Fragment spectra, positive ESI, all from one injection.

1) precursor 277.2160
55.0547 104 C4H7+
67.0545 241 C5H7+
69.0702 134 C5H9+
71.0858 263 C5H11+
79.0544 356 C6H7+
81.0700 421 C6H9+
83.0856 116 C6H11+
91.0542 129 C7H7+
93.0699 757 C7H9+
95.0855 345 C7H11+
99.0804 169 C6H11O+
105.0699 136 C8H9+
107.0855 571 C8H11+
109.1012 123 C8H13+
119.0855 129 C9H11+
121.1011 561 C9H13+
133.1011 146 C10H13+
135.1167 743 C10H15+
145.1012 72 C11H13+
147.1168 94 C11H15+
149.1325 259 C11H17+
151.1117 113 C10H15O+
161.1324 113 C12H17+
163.1116 67 C11H15O+
163.1481 63 C12H19+
179.1429 229 C12H19O+ (C6H10O lost)
259.2053 81 C18H27O+ (H2O lost)
277.2158 999 C18H29O2+ precursor
Annotation?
Composition C18H29O2+; not identified further. Estimated probability 1.00. tR 7.4 min.

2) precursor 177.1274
55.0546 24 C4H7+
58.0656 37
58.9623 22
67.0545 107 C5H7+
79.0543 134 C6H7+ (C6H10O lost)
81.0700 172 C6H9+ (C6H8O lost)
91.0542 111 C7H7+ (C5H10O lost)
93.0698 249 C7H9+ (C5H8O lost)
94.8995 44
95.0855 123 C7H11+ (C5H6O lost)
105.0699 56 C8H9+ (C4H8O lost)
107.0491 526 C7H7O+ (C5H10 lost)
107.0854 133 C8H11+ (C4H6O lost)
117.0700 58 C9H9+ (C3H8O lost)
119.0492 116 C8H7O+ (C4H10 lost)
119.0857 33 C9H11+ (C3H6O lost)
121.0649 30 C8H9O+ (C4H8 lost)
121.1013 134 C9H13+ (C3H4O lost)
131.0860 52 C10H11+ (C2H6O lost)
133.1010 126 C10H13+ (C2H4O lost)
135.1168 142 C10H15+ (C2H2O lost)
135.9267 160
149.1327 56 C11H17+ (CO lost)
153.9371 236
159.1170 221 C12H15+ (H2O lost)
177.1272 999 C12H17O+ precursor
Identity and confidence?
Composition C12H17O+; not identified further. Estimated probability 1.00. tR 7.4 min.

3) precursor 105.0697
51.0232 5
53.0391 82 C4H5+ (C4H4 lost)
53.0746 6
55.0184 6
58.0656 33
60.0450 10
60.0811 13
60.9578 6
63.9278 7
64.9275 39
65.0390 9
77.0388 7
79.0544 264 C6H7+ (C2H2 lost)
80.0579 6
81.0338 8
89.9525 6
95.0491 25
103.0542 166
105.0698 999 C8H9+ precursor
Identity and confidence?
Composition C8H9+; not identified further. Estimated probability 1.00. tR 7.5 min.

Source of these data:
Sample origin: Mus musculus
MS platform: Q Exactive
Study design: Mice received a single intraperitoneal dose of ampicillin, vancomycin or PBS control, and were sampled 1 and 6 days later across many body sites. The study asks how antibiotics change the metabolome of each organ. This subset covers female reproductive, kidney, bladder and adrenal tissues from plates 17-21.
Extract: methanol-water (1:1)
Method: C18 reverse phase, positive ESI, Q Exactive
Sex: female
Title: ABX 3D Mouse Plates 17-21
Keywords: Antibiotics, mouse models
